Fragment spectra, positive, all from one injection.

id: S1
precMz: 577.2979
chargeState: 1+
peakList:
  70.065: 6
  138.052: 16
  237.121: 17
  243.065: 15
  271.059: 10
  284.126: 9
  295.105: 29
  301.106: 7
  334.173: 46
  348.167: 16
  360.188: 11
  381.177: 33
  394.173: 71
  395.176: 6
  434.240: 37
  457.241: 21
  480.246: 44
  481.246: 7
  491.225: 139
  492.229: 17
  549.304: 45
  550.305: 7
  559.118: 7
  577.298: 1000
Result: Likely formula C30H42N4O6 ([M+Na]+, ion C30H42N4NaO6+). Likely class: Peptidomimetics. RT = 6.1 min.
Peak formulas, by exact mass: 577.298 = C30H42N4NaO6+ (precursor); 549.304 = C29H42N4NaO5+ loss of CO; 491.225 = C25H32N4NaO5+ loss of C5H10O; 480.246 = C25H35N3NaO5+ loss of C5H7NO; 457.241 = C22H34N4NaO5+ loss of C8H8O; 434.240 = C24H33N3NaO3+ loss of C6H9NO3; 394.173 = C20H25N3NaO4+ loss of C10H17NO2; 360.188 = C17H27N3NaO4+; 348.167 = C19H23N3NaO2+; 334.173 = C15H25N3NaO4+; 295.105 = C15H16N2NaO3+; 284.126 = C15H19NNaO3+; 243.065 = C14H11O4+; 237.121 = C10H18N2NaO3+; 138.052 = C5H9NNaO2+; 70.065 = C4H8N+
Structure candidates for C30H42N4O6 [M+Na]+, most likely first: CC(C)CC1OC(=O)C2CCCN2C(=O)C(C(C)C)NC(=O)C2CCCN2C(=O)C(Cc2ccccc2)NC1=O (in silico) 12%; CCC(C)C1NC(=O)C(Cc2ccccc2)OC(=O)C2CCCN2C(=O)C(C(C)C)NC(=O)C2CCCN2C1=O (in silico) 5%; none of these 83%

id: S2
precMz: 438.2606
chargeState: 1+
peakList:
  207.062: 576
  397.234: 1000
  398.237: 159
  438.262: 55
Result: Likely formula C25H37NO4 ([M+Na]+, ion C25H37NNaO4+). Another ion of the same compound would help confirm this. RT = 6.7 min.
Peak formulas, by exact mass: 438.262 = C25H37NNaO4+ (precursor); 397.234 = C23H34NaO4+ loss of C2H3N; 207.062 = C9H12NaO4+

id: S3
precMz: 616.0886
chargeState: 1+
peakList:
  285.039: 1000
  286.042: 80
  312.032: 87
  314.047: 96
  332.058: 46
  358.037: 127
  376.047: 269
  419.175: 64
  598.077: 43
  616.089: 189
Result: Ion C29H21BrF2N7O2+; neutral C29H20BrF2N7O2, RDBE 22; structure open. RT = 5.8 min.
Peak formulas, by exact mass: 616.089 = C29H21BrF2N7O2+ (precursor); 598.077 = C29H19BrF2N7O+ loss of H2O

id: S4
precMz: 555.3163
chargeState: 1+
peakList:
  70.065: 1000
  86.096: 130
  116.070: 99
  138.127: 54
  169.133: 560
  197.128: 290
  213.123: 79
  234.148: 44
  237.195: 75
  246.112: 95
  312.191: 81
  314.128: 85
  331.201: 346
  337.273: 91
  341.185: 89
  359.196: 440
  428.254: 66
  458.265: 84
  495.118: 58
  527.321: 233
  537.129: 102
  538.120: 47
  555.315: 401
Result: Likely formula C30H42N4O6 ([M+H]+, ion C30H43N4O6+). Likely class: Peptidomimetics. RT = 6.2 min.
Peak formulas, by exact mass: 555.315 = C30H43N4O6+ (precursor); 527.321 = C29H43N4O5+ loss of CO; 458.265 = C25H36N3O5+ loss of C5H7NO; 428.254 = C24H34N3O4+ loss of C6H9NO2; 359.196 = C20H27N2O4+ loss of C10H16N2O2; 341.185 = C20H25N2O3+; 337.273 = C21H37O3+; 331.201 = C19H27N2O3+; 312.191 = C15H26N3O4+; 246.112 = C14H16NO3+; 237.195 = C14H25N2O+; 234.148 = C14H20NO2+; 213.123 = C10H17N2O3+; 197.128 = C10H17N2O2+; 169.133 = C9H17N2O+; 138.127 = C9H16N+; 116.070 = C5H10NO2+; 86.096 = C5H12N+; 70.065 = C4H8N+

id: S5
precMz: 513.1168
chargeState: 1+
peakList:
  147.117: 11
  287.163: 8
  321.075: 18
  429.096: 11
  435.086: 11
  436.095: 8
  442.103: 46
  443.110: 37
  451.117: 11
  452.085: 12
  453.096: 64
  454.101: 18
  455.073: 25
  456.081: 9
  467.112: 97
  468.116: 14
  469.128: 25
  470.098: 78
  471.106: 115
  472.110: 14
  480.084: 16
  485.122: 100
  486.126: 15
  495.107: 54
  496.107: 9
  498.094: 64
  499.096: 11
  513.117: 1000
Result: The ion is C29H21O9+. RT = 6.1 min.
Peak formulas, by exact mass: 513.117 = C29H21O9+ (precursor); 498.094 = C28H18O9+•; 495.107 = C29H19O8+ loss of H2O; 485.122 = C28H21O8+ loss of CO; 480.084 = C28H16O8+•; 471.106 = C27H19O8+ loss of C2H2O; 470.098 = C27H18O8+•; 469.128 = C28H21O7+ loss of CO2; 467.112 = C28H19O7+ loss of CH2O2; 453.096 = C27H17O7+ loss of C2H4O2; 451.117 = C28H19O6+ loss of CH2O3; 443.110 = C26H19O7+ loss of C3H2O2; 442.103 = C26H18O7+•; 435.086 = C27H15O6+ loss of C2H6O3; 429.096 = C25H17O7+ loss of C4H4O2; 321.075 = C19H13O5+ loss of C10H8O4

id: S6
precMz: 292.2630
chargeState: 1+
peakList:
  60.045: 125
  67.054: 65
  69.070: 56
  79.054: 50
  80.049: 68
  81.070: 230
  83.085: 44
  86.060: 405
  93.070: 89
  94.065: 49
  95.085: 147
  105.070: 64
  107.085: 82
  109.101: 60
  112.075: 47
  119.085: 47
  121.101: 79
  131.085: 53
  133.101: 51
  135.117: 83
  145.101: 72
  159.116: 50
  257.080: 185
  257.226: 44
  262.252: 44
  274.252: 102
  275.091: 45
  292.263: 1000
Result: The ion is C19H34NO+. RT = 5.8 min.
Peak formulas, by exact mass: 292.263 = C19H34NO+ (precursor); 274.252 = C19H32N+ loss of H2O; 262.252 = C18H32N+ loss of CH2O; 257.226 = C19H29+ loss of H2O + NH3; 159.116 = C12H15+ loss of C7H19NO; 145.101 = C11H13+ loss of C8H21NO; 135.117 = C10H15+ loss of C9H19NO; 133.101 = C10H13+ loss of C9H21NO; 131.085 = C10H11+ loss of C9H23NO; 119.085 = C9H11+ loss of C10H23NO; 112.075 = C6H10NO+ loss of C13H24; 109.101 = C8H13+ loss of C11H21NO; 107.085 = C8H11+ loss of C11H23NO; 105.070 = C8H9+ loss of C11H25NO; 95.085 = C7H11+ loss of C12H23NO; 94.065 = C6H8N+ loss of C13H26O; 93.070 = C7H9+ loss of C12H25NO; 86.060 = C4H8NO+; 83.085 = C6H11+; 81.070 = C6H9+; 80.049 = C5H6N+; 79.054 = C6H7+; 69.070 = C5H9+; 67.054 = C5H7+; 60.045 = C2H6NO+

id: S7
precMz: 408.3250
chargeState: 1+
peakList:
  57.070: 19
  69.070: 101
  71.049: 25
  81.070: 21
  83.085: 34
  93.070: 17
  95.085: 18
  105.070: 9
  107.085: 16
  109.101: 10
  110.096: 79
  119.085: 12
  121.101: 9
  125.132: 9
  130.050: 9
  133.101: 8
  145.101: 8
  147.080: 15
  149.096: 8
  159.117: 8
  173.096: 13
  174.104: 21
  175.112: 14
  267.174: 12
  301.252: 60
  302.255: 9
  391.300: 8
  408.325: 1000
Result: Tentative composition C28H42NO+. RT = 6.7 min.
Peak formulas, by exact mass: 408.325 = C28H42NO+ (precursor); 301.252 = C21H33O+ loss of C7H9N; 267.174 = C19H23O+ loss of C9H19N; 175.112 = C12H15O+; 174.104 = C12H14O+•; 173.096 = C12H13O+; 159.117 = C12H15+; 149.096 = C10H13O+; 147.080 = C10H11O+; 145.101 = C11H13+; 133.101 = C10H13+; 125.132 = C9H17+; 119.085 = C9H11+; 110.096 = C7H12N+; 109.101 = C8H13+; 107.085 = C8H11+; 105.070 = C8H9+; 95.085 = C7H11+; 93.070 = C7H9+; 83.085 = C6H11+; 81.070 = C6H9+; 71.049 = C4H7O+; 69.070 = C5H9+; 57.070 = C4H9+

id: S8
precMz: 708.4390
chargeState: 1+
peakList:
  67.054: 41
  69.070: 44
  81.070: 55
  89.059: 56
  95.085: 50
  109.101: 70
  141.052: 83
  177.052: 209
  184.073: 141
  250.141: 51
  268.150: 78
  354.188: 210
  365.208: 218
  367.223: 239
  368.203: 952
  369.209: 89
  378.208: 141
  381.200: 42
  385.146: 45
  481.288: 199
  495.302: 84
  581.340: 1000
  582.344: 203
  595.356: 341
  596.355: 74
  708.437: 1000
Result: Likely formula C35H63N3O10 ([M+Na]+, ion C35H63N3NaO10+). Likely class: Peptidomimetics. RT = 7.1 min.
Peak formulas, by exact mass: 708.437 = C35H63N3NaO10+ (precursor); 581.340 = C28H50N2NaO9+ loss of C7H13NO; 495.302 = C24H44N2NaO7+; 385.146 = C16H26NaO9+; 368.203 = C17H31NNaO6+; 367.223 = C22H32NaO3+; 268.150 = C9H22N3O6+; 250.141 = C12H21NNaO3+; 184.073 = C10H11NNaO+; 177.052 = C8H10NaO3+; 141.052 = C5H10NaO3+; 109.101 = C8H13+; 95.085 = C7H11+; 81.070 = C6H9+; 69.070 = C5H9+; 67.054 = C5H7+

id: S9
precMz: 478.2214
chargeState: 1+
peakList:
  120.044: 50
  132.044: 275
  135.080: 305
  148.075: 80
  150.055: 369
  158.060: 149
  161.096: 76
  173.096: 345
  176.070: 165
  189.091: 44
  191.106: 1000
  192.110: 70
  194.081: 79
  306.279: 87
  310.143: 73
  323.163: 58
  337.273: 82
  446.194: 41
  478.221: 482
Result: Likely formula C28H31NO6 ([M+H]+, ion C28H32NO6+). Likely class: Benzene and substituted derivatives. RT = 6.4 min.
Peak formulas, by exact mass: 478.221 = C28H32NO6+ (precursor); 446.194 = C27H28NO5+ loss of CH4O; 323.163 = C21H23O3+ loss of C7H9NO3; 310.143 = C19H20NO3+ loss of C9H12O3; 194.081 = C10H12NO3+; 191.106 = C12H15O2+; 189.091 = C12H13O2+; 176.070 = C10H10NO2+; 173.096 = C12H13O+; 161.096 = C11H13O+; 158.060 = C10H8NO+; 150.055 = C8H8NO2+; 148.075 = C9H10NO+; 135.080 = C9H11O+; 132.044 = C8H6NO+; 120.044 = C7H6NO+
Structure candidates for C28H31NO6 [M+H]+, most likely first: CC(C)(c1ccc(OCC(O)CNc2ccccc2C(=O)O)cc1)c1ccc(OCC2CO2)cc1 (in silico) 22%; none of these 78%

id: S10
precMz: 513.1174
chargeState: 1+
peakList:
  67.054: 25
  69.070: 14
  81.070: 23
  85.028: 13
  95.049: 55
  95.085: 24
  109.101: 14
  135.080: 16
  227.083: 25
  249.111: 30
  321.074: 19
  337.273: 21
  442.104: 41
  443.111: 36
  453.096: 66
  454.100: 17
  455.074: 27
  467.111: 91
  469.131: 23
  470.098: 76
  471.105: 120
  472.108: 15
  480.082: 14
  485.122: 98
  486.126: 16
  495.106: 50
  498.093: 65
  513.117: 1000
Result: Formula only (level 4): ion C29H21O9+; adduct uncertain. RT = 6.5 min.
Peak formulas, by exact mass: 513.117 = C29H21O9+ (precursor); 498.093 = C28H18O9+•; 495.106 = C29H19O8+ loss of H2O; 485.122 = C28H21O8+ loss of CO; 480.082 = C28H16O8+•; 471.105 = C27H19O8+ loss of C2H2O; 470.098 = C27H18O8+•; 467.111 = C28H19O7+ loss of CH2O2; 455.074 = C26H15O8+ loss of C3H6O; 453.096 = C27H17O7+ loss of C2H4O2; 443.111 = C26H19O7+ loss of C3H2O2; 442.104 = C26H18O7+•; 321.074 = C19H13O5+ loss of C10H8O4; 135.080 = C9H11O+; 95.049 = C6H7O+; 85.028 = C4H5O2+; 81.070 = C6H9+; 69.070 = C5H9+; 67.054 = C5H7+

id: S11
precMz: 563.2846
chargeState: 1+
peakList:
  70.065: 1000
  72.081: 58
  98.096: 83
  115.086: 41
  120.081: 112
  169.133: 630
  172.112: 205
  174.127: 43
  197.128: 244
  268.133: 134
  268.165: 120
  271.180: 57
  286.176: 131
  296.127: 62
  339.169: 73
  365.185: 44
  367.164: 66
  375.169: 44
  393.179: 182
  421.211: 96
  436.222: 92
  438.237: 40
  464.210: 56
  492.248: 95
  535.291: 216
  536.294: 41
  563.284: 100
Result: Likely formula C31H38N4O6 ([M+H]+, ion C31H39N4O6+). Likely class: Peptidomimetics. RT = 5.8 min.
Peak formulas, by exact mass: 563.284 = C31H39N4O6+ (precursor); 535.291 = C30H39N4O5+ loss of CO; 492.248 = C28H34N3O5+ loss of C3H5NO; 438.237 = C25H32N3O4+ loss of C6H7NO2; 436.222 = C25H30N3O4+ loss of C6H9NO2; 421.211 = C25H29N2O4+ loss of C6H10N2O2; 393.179 = C23H25N2O4+ loss of C8H14N2O2; 375.169 = C23H23N2O3+ loss of C8H16N2O3; 367.164 = C21H23N2O4+ loss of C10H16N2O2; 365.185 = C22H25N2O3+ loss of C9H14N2O3; 339.169 = C20H23N2O3+; 296.127 = C18H18NO3+; 286.176 = C13H24N3O4+; 271.180 = C17H23N2O+; 268.165 = C13H22N3O3+; 268.133 = C17H18NO2+; 197.128 = C10H17N2O2+; 174.127 = C12H16N+; 172.112 = C12H14N+; 169.133 = C9H17N2O+; 120.081 = C8H10N+; 115.086 = C5H11N2O+; 98.096 = C6H12N+; 72.081 = C4H10N+; 70.065 = C4H8N+
Structure candidates for C31H38N4O6 [M+H]+, most likely first: CC1NC(=O)C(C(C)C)NC(=O)C2CCCN2C(=O)C(Cc2ccccc2)NC(=O)C(Cc2ccccc2)OC1=O (in silico) 19%; none of these 81%

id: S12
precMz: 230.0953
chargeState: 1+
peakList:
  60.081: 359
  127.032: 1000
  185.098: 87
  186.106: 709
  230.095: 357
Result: [M]+ of Ergothioneine (C9H16N3O2S); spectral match. C[N+](C)(C)C(Cc1c[nH]c(=S)[nH]1)C(=O)O. Belongs to Organic acids and derivatives / Carboxylic acids and derivatives. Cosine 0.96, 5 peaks. RT = 6.0 min.
Peak formulas, by exact mass: 230.095 = C9H16N3O2S+ (precursor); 186.106 = C8H16N3S+ loss of CO2; 127.032 = C5H7N2S+ loss of C4H9NO2; 60.081 = C3H10N+ protonated trimethylamine

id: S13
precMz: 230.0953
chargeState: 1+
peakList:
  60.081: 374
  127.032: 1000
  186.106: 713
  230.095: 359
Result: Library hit: Ergothioneine; C9H15N3O2S; [M+H]+; c1[nH]c(=S)[nH]c1CC(C(=O)[O-])[N+](C)(C)C. Belongs to Organic acids and derivatives > Carboxylic acids and derivatives. RT = 6.4 min.
Peak formulas, by exact mass: 230.095 = C9H16N3O2S+ (precursor); 186.106 = C8H16N3S+ loss of CO2; 127.032 = C5H7N2S+ loss of C4H9NO2; 60.081 = C3H10N+ protonated trimethylamine

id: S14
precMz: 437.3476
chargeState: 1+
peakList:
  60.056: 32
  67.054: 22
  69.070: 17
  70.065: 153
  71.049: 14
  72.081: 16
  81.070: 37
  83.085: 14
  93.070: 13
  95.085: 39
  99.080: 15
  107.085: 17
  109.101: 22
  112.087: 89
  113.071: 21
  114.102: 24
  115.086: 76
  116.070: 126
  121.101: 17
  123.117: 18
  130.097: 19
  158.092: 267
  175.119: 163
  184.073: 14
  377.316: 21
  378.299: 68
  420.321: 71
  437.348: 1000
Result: Likely formula C24H44N4O3 ([M+H]+, ion C24H45N4O3+). Likely class: Carboxylic acids and derivatives. RT = 6.1 min.
Peak formulas, by exact mass: 437.348 = C24H45N4O3+ (precursor); 420.321 = C24H42N3O3+ loss of NH3; 378.299 = C23H40NO3+ loss of CH5N3; 377.316 = C23H41N2O2+ loss of CH4N2O; 175.119 = C6H15N4O2+; 158.092 = C6H12N3O2+; 130.097 = C5H12N3O+; 123.117 = C9H15+; 116.070 = C5H10NO2+; 115.086 = C5H11N2O+; 114.102 = C5H12N3+; 113.071 = C5H9N2O+; 112.087 = C5H10N3+; 109.101 = C8H13+; 107.085 = C8H11+; 99.080 = C6H11O+; 95.085 = C7H11+; 93.070 = C7H9+; 83.085 = C6H11+; 81.070 = C6H9+; 72.081 = C4H10N+; 71.049 = C4H7O+; 70.065 = C4H8N+; 69.070 = C5H9+; 67.054 = C5H7+

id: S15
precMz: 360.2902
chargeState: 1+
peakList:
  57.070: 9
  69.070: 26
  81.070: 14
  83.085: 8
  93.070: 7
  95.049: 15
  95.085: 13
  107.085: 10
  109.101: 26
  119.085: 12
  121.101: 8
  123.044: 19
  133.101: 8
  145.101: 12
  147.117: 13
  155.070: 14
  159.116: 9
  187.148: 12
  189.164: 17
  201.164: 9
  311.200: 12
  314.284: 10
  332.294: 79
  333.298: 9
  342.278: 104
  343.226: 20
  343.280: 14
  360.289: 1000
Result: The ion is C23H38NO2+. RT = 7.2 min.
Peak formulas, by exact mass: 360.289 = C23H38NO2+ (precursor); 342.278 = C23H36NO+ loss of H2O; 332.294 = C22H38NO+ loss of CO; 314.284 = C22H36N+ loss of CH2O2; 201.164 = C15H21+ loss of C8H17NO2; 189.164 = C14H21+ loss of C9H17NO2; 187.148 = C14H19+ loss of C9H19NO2; 159.116 = C12H15+; 147.117 = C11H15+; 145.101 = C11H13+; 133.101 = C10H13+; 123.044 = C7H7O2+; 119.085 = C9H11+; 109.101 = C8H13+; 107.085 = C8H11+; 95.085 = C7H11+; 95.049 = C6H7O+; 93.070 = C7H9+; 83.085 = C6H11+; 81.070 = C6H9+; 69.070 = C5H9+; 57.070 = C4H9+

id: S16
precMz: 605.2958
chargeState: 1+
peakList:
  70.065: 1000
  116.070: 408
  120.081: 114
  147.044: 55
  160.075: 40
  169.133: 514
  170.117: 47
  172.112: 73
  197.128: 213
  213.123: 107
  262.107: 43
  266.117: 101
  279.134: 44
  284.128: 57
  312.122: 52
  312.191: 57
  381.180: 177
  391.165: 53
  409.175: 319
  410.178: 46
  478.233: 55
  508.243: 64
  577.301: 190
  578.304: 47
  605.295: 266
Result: Likely formula C33H40N4O7 ([M+H]+, ion C33H41N4O7+). Likely class: Peptidomimetics. RT = 5.4 min.
Peak formulas, by exact mass: 605.295 = C33H41N4O7+ (precursor); 577.301 = C32H41N4O6+ loss of CO; 508.243 = C28H34N3O6+ loss of C5H7NO; 478.233 = C27H32N3O5+ loss of C6H9NO2; 409.175 = C23H25N2O5+ loss of C10H16N2O2; 391.165 = C23H23N2O4+; 381.180 = C22H25N2O4+; 312.191 = C15H26N3O4+; 312.122 = C18H18NO4+; 284.128 = C17H18NO3+; 279.134 = C14H19N2O4+; 266.117 = C17H16NO2+; 262.107 = C14H16NO4+; 213.123 = C10H17N2O3+; 197.128 = C10H17N2O2+; 172.112 = C12H14N+; 170.117 = C9H16NO2+; 169.133 = C9H17N2O+; 160.075 = C10H10NO+; 147.044 = C9H7O2+; 120.081 = C8H10N+; 116.070 = C5H10NO2+; 70.065 = C4H8N+

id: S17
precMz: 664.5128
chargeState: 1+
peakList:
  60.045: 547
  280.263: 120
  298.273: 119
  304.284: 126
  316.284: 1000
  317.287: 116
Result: Tentative composition C39H70NO7+. RT = 5.6 min.
Peak formulas, by exact mass: 316.284 = C18H38NO3+; 304.284 = C17H38NO3+; 298.273 = C18H36NO2+; 280.263 = C18H34NO+

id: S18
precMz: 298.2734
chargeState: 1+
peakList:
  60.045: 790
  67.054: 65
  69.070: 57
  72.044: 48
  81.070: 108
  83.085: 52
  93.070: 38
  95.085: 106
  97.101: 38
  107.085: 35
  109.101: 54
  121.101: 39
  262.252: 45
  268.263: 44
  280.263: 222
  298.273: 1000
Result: Level 3: related to the [M+H]+ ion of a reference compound, CCCCCCCCCCCCCCCC(=O)NCC(C)O, with -CH4 (-16.0313 Da). Likely C18H35NO2, observed as [M+H]+. Treat the relationship as a lead only. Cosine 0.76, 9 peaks. RT = 5.7 min.
Peak formulas, by exact mass: 298.273 = C18H36NO2+ (precursor); 280.263 = C18H34NO+ loss of H2O; 109.101 = C8H13+ loss of C10H23NO2; 107.085 = C8H11+ loss of C10H25NO2; 97.101 = C7H13+; 95.085 = C7H11+; 93.070 = C7H9+; 83.085 = C6H11+; 81.070 = C6H9+; 69.070 = C5H9+; 67.054 = C5H7+; 60.045 = C2H6NO+

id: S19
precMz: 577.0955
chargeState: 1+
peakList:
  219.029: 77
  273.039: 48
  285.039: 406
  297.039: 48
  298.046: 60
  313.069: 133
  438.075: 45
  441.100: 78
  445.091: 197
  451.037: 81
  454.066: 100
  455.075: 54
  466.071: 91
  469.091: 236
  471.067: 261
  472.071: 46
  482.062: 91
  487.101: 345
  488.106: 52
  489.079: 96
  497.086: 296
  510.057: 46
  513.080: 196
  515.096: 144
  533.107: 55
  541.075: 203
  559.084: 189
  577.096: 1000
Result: Likely formula C29H20O13 ([M+H]+, ion C29H21O13+). RT = 5.7 min.
Peak formulas, by exact mass: 577.096 = C29H21O13+ (precursor); 541.075 = C29H17O11+ loss of 2 H2O; 533.107 = C28H21O11+ loss of CO2; 515.096 = C28H19O10+ loss of CH2O3; 513.080 = C28H17O10+ loss of CH2O2 + H2O; 497.086 = C28H17O9+ loss of CH4O4; 489.079 = C26H17O10+ loss of C3H4O3; 487.101 = C27H19O9+ loss of C2H2O4; 482.062 = C27H14O9+•; 469.091 = C27H17O8+ loss of C2H4O5; 455.075 = C26H15O8+ loss of C3H6O5; 454.066 = C26H14O8+•; 445.091 = C25H17O8+ loss of C4H4O5; 313.069 = C17H13O6+; 298.046 = C16H10O6+•; 297.039 = C16H9O6+; 285.039 = C15H9O6+; 273.039 = C14H9O6+; 219.029 = C11H7O5+

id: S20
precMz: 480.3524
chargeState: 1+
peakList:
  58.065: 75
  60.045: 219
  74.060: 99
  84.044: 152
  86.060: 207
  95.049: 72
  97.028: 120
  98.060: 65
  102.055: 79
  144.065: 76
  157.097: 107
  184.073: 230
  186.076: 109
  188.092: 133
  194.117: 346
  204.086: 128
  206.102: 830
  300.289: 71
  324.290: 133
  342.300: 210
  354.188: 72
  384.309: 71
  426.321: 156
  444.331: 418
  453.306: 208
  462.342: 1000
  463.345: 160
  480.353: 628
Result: The ion is C24H50NO8+. RT = 5.7 min.
Peak formulas, by exact mass: 480.353 = C24H50NO8+ (precursor); 462.342 = C24H48NO7+ loss of H2O; 444.331 = C24H46NO6+ loss of 2 H2O; 426.321 = C24H44NO5+ loss of 3 H2O; 384.309 = C22H42NO4+ loss of C2H8O4; 342.300 = C20H40NO3+ loss of C4H10O5; 300.289 = C18H38NO2+ loss of C6H12O6; 206.102 = C8H16NO5+; 204.086 = C8H14NO5+; 194.117 = C11H16NO2+; 188.092 = C8H14NO4+; 186.076 = C8H12NO4+; 184.073 = C9H12O4+•; 144.065 = C6H10NO3+; 102.055 = C4H8NO2+; 98.060 = C5H8NO+; 97.028 = C5H5O2+; 95.049 = C6H7O+; 86.060 = C4H8NO+; 84.044 = C4H6NO+; 74.060 = C3H8NO+; 60.045 = C2H6NO+; 58.065 = C3H8N+

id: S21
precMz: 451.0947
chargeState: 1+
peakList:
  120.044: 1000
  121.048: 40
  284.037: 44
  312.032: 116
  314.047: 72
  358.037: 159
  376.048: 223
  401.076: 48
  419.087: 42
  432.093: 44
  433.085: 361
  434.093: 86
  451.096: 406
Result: Likely formula C23H18N2O6S ([M+H]+, ion C23H19N2O6S+). RT = 5.4 min.
Peak formulas, by exact mass: 451.096 = C23H19N2O6S+ (precursor); 433.085 = C23H17N2O5S+ loss of H2O; 401.076 = C22H13N2O6+ loss of CH6S; 358.037 = C17H12NO6S+ loss of C6H7N; 314.047 = C16H12NO4S+ loss of C7H7NO2; 312.032 = C16H10NO4S+ loss of C7H9NO2; 284.037 = C15H10NO3S+ loss of C8H9NO3; 120.044 = C7H6NO+

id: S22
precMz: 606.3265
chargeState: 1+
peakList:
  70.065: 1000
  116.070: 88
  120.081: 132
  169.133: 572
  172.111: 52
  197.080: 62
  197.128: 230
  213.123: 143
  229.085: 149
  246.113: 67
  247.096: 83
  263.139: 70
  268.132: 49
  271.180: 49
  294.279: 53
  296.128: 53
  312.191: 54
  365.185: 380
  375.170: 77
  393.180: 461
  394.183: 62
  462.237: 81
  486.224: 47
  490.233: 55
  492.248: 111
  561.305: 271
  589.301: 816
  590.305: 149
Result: Likely formula C33H40N4O6 ([M+NH4]+, ion C33H44N5O6+). Likely class: Peptidomimetics. RT = 6.2 min.
Peak formulas, by exact mass: 589.301 = C33H41N4O6+ loss of NH3; 561.305 = C32H41N4O5+ loss of CH3NO; 492.248 = C28H34N3O5+ loss of C5H10N2O; 490.233 = C28H32N3O5+ loss of C5H12N2O; 462.237 = C27H32N3O4+ loss of C6H12N2O2; 393.180 = C23H25N2O4+; 375.170 = C23H23N2O3+; 365.185 = C22H25N2O3+; 312.191 = C15H26N3O4+; 296.128 = C18H18NO3+; 294.279 = C19H36NO+; 271.180 = C17H23N2O+; 268.132 = C17H18NO2+; 263.139 = C14H19N2O3+; 247.096 = C14H15O4+; 246.113 = C14H16NO3+; 229.085 = C14H13O3+; 213.123 = C10H17N2O3+; 197.128 = C10H17N2O2+; 197.080 = C10H13O4+; 172.111 = C12H14N+; 169.133 = C9H17N2O+; 120.081 = C8H10N+; 116.070 = C5H10NO2+; 70.065 = C4H8N+
Structure candidates for C33H40N4O6 [M+NH4]+, most likely first: CC(C)C1NC(=O)C2CCCN2C(=O)C(Cc2ccccc2)NC(=O)C(Cc2ccccc2)OC(=O)C2CCCN2C1=O (in silico) 22%; none of these 78%

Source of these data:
Organism: Alternaria
Acquired on: Q Exactive
Material: fungal culture extract
Time: 3 weeks
Extract: ethyl acetate
Method: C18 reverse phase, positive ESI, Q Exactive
Title: Chemical and Genetic Fungal Diversity
Accession: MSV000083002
